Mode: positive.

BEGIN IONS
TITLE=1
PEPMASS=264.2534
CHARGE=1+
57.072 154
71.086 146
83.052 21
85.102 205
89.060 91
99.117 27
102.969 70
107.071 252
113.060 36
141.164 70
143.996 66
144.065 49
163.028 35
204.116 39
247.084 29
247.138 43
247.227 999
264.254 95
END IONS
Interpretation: C14H34NO3+; most likely C14H30O3 as [M+NH4]+. No structure assigned. RT = 1.2 min.
Peaks: 264.254 C14H34NO3+ precursor; 247.227 C14H31O3+ (loss of NH3); 141.164 C10H21+; 107.071 C4H11O3+; 85.102 C6H13+; 71.086 C5H11+
Possible structures for C14H30O3 [M+NH4]+ (probability): 42% 2-(2-decoxyethoxy)ethanol, CCCCCCCCCCOCCOCCO; 5% 2-[2-(8-methylnonoxy)ethoxy]ethanol, CC(C)CCCCCCCOCCOCCO; 4% 2-[2-(3-methylnonoxy)ethoxy]ethanol, CCCCCCC(C)CCOCCOCCO; 3% 2-[2-(7-methylnonoxy)ethoxy]ethanol, CCC(C)CCCCCCOCCOCCO; 46% none of these

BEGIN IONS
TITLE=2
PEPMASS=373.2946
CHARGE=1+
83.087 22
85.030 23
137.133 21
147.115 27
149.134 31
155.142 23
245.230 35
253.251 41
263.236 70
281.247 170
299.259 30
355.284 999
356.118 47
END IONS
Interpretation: The ion is C21H41O5+. Likely class: Glycerolipids. RT = 1.4 min.
Peaks: 355.284 C21H39O4+ (loss of H2O); 281.247 C18H33O2+ (loss of C3H8O3); 263.236 C18H31O+; 253.251 C17H33O+

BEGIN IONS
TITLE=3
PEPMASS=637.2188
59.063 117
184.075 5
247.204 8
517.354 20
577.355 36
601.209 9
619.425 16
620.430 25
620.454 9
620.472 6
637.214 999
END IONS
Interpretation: Not annotated. RT = 1.5 min

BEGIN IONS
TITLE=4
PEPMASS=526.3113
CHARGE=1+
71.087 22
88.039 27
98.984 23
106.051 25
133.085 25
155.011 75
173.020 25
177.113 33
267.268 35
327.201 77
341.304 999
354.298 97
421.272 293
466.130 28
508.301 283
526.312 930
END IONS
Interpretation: Level 3: C24H48NO9P | [M+H]+ | LPS 18:0 or isomer. (lysophosphatidylserine). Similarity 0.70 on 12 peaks. RT = 1.7 min.
Peaks: 526.312 C24H49NO9P+ precursor; 421.272 C21H42O6P+; 341.304 C21H41O3+; 267.268 C18H35O+; 177.113 C8H17O4+; 155.011 C3H8O5P+; 106.051 C3H8NO3+; 98.984 H4O4P+

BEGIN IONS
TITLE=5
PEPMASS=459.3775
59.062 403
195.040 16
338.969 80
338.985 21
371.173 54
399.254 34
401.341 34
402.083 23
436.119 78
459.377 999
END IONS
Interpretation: Not annotated. RT = 2.1 min

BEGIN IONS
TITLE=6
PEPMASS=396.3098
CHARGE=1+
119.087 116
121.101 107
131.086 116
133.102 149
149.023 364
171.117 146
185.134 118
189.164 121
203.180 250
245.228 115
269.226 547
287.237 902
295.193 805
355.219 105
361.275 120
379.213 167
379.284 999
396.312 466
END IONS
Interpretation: The ion is C23H42NO4+. Likely class: Glycerolipids. RT = 2.3 min.
Peaks: 396.312 C23H42NO4+ precursor; 379.284 C23H39O4+ (loss of NH3); 361.275 C23H37O3+ (loss of H2O + NH3); 295.193 C17H27O4+; 287.237 C20H31O+; 269.226 C20H29+; 245.228 C18H29+; 203.180 C15H23+; 189.164 C14H21+; 185.134 C14H17+; 171.117 C13H15+; 149.023 C8H5O3+; 133.102 C10H13+; 131.086 C10H11+; 121.101 C9H13+; 119.087 C9H11+

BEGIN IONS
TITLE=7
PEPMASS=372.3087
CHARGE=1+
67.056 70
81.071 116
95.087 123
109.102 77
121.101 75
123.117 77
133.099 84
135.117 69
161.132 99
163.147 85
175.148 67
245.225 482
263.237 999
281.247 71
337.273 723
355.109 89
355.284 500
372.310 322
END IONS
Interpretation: The ion is C21H42NO4+. Likely class: Fatty Acyls. RT = 2.4 min.
Peaks: 372.310 C21H42NO4+ precursor; 355.284 C21H39O4+ (loss of NH3); 337.273 C21H37O3+ (loss of H2O + NH3); 281.247 C18H33O2+ (loss of C3H9NO2); 263.237 C18H31O+; 245.225 C18H29+; 175.148 C13H19+; 163.147 C12H19+; 161.132 C12H17+; 135.117 C10H15+; 123.117 C9H15+; 121.101 C9H13+; 109.102 C8H13+; 81.071 C6H9+

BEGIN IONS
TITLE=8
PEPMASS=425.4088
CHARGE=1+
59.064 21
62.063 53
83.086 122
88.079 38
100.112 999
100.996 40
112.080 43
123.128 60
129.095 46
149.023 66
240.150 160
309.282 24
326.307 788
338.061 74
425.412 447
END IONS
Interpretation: The ion is C26H53N2O2+. RT = 2.6 min.
Peaks: 425.412 C26H53N2O2+ precursor; 326.307 C20H40NO2+ (loss of C6H13N); 100.112 C6H14N+; 83.086 C6H11+

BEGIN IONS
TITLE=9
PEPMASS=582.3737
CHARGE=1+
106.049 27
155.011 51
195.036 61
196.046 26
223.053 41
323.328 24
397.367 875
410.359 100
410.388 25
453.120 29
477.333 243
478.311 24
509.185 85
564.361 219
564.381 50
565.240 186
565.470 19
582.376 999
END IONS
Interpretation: The ion is C28H57NO9P+. Likely class: Glycerophospholipids. RT = 3.4 min.
Peaks: 582.376 C28H57NO9P+ precursor; 477.333 C25H50O6P+; 397.367 C25H49O3+; 223.053 C11H12O3P+; 155.011 C3H8O5P+

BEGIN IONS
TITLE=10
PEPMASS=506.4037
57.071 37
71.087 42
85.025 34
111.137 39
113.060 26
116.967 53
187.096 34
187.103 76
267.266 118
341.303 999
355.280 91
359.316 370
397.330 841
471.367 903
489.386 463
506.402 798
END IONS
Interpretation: Not annotated. RT = 3.7 min

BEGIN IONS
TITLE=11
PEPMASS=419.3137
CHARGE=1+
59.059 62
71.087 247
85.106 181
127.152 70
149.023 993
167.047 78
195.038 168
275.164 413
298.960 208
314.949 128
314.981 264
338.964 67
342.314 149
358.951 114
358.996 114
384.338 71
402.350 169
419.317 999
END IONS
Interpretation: The ion is C26H43O4+. Likely class: Benzene and substituted derivatives. RT = 4.5 min.
Peaks: 419.317 C26H43O4+ precursor; 275.164 C17H23O3+; 149.023 C8H5O3+; 71.087 C5H11+
Possible structures for C26H42O4 [M+H]+ (probability): 7% Diisononyl phthalate, CC(C)CCCCCCOC(=O)c1ccccc1C(=O)OCCCCCCC(C)C; 3% bis(3,4,5-trimethylhexyl) benzene-1,2-dicarboxylate, CC(C)C(C)C(C)CCOC(=O)c1ccccc1C(=O)OCCC(C)C(C)C(C)C; 90% none of these

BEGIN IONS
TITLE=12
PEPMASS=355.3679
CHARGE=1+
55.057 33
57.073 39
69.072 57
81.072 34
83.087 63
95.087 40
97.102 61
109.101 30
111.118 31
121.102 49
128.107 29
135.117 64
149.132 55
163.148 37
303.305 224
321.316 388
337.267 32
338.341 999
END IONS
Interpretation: Tentative composition C22H47N2O+. RT = 4.6 min.
Peaks: 338.341 C22H44NO+ (loss of NH3); 149.132 C11H17+; 135.117 C10H15+; 121.102 C9H13+; 97.102 C7H13+; 83.087 C6H11+

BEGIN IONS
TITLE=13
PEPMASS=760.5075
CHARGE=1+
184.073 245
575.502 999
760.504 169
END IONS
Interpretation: C40H75NO10P+; most likely C40H74NO10P as [M+H]+. No structure assigned. Likely class: Glycerophospholipids. RT = 5.3 min.
Peaks: 575.502 C37H67O4+; 184.073 C5H15NO4P+

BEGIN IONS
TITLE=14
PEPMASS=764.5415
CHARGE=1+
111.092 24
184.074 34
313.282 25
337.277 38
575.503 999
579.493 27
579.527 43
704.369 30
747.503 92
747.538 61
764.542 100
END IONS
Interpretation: Lipid: PG 34:2 (C40H75O10P, [M+NH4]+). Sum composition; the individual chains are not resolved. RT = 5.5 min.
Peaks: 764.542 C40H79NO10P+ precursor; 575.503 C37H67O4+

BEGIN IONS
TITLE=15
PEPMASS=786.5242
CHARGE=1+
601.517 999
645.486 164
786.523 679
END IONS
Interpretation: Fragments are those of a phosphatidylserine. Mass fits PS 36:3, C42H76NO10P, as [M+H]+. RT = 5.6 min.
Peaks: 786.523 C42H77NO10P+ precursor; 645.486 C36H70O7P+

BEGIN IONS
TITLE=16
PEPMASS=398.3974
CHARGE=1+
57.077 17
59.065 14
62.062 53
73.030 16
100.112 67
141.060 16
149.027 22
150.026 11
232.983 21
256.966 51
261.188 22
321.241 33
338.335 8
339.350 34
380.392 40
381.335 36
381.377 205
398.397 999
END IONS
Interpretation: The ion is C25H52NO2+. RT = 5.7 min.
Peaks: 398.397 C25H52NO2+ precursor; 381.377 C25H49O2+ (loss of NH3); 380.392 C25H50NO+ (loss of H2O); 73.030 C3H5O2+

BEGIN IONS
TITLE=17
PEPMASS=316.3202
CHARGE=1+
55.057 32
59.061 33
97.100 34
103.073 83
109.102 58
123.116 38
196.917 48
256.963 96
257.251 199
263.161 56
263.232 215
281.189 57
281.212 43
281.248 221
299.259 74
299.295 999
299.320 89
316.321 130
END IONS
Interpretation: The ion is C19H42NO2+. RT = 5.8 min.
Peaks: 316.321 C19H42NO2+ precursor; 299.295 C19H39O2+ (loss of NH3); 109.102 C8H13+
Possible structures for C19H38O2 [M+NH4]+ (probability): 30% FA 19:0, CCCCCCCCCCCCCCCCCCC(=O)O; 70% none of these

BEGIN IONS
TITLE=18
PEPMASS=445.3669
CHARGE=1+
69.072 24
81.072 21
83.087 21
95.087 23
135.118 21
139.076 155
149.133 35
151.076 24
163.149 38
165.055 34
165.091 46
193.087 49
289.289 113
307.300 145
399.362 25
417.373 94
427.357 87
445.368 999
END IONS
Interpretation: The ion is C29H49O3+. RT = 6.0 min.
Peaks: 445.368 C29H49O3+ precursor; 427.357 C29H47O2+ (loss of H2O); 417.373 C28H49O2+ (loss of CO); 399.362 C28H47O+ (loss of CH2O2); 307.300 C21H39O+; 289.289 C21H37+; 193.087 C11H13O3+; 165.091 C10H13O2+; 165.055 C9H9O3+; 163.149 C12H19+; 151.076 C9H11O2+; 149.133 C11H17+; 139.076 C8H11O2+; 135.118 C10H15+; 95.087 C7H11+

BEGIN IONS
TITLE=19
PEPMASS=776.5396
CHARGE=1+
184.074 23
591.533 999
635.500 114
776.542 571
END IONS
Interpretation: phosphatidylserine; PS 35:1; C41H78NO10P; [M+H]+. RT = 6.2 min.
Peaks: 776.542 C41H79NO10P+ precursor; 635.500 C35H72O7P+; 591.533 C38H71O4+

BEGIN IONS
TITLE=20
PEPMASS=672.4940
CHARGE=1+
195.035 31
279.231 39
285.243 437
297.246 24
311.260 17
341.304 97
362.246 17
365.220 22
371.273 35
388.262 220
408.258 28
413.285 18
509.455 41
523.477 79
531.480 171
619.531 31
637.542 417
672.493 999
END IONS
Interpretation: C37H71NO7P+; most likely C37H70NO7P as [M+H]+. No structure assigned. Likely class: Glycerophospholipids. RT = 6.2 min.
Peaks: 672.493 C37H71NO7P+ precursor; 531.480 C35H63O3+; 509.455 C32H61O4+; 413.285 C23H42O4P+; 388.262 C20H39NO4P+; 371.273 C21H40O3P+; 341.304 C21H41O3+; 285.243 C17H33O3+; 279.231 C18H31O2+

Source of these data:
Species: Mus musculus
Sample metadata: genotype: wild type; time: 36 weeks of age; strain: BL6 (C57BL/6J); method: QTOF positive mode; material: sciatic nerve; treatment: high-fat diet (54% kcal lard)
Study: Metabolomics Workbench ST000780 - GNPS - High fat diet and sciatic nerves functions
Keywords: Metabolomics Workbench, ST000780, MS analysis
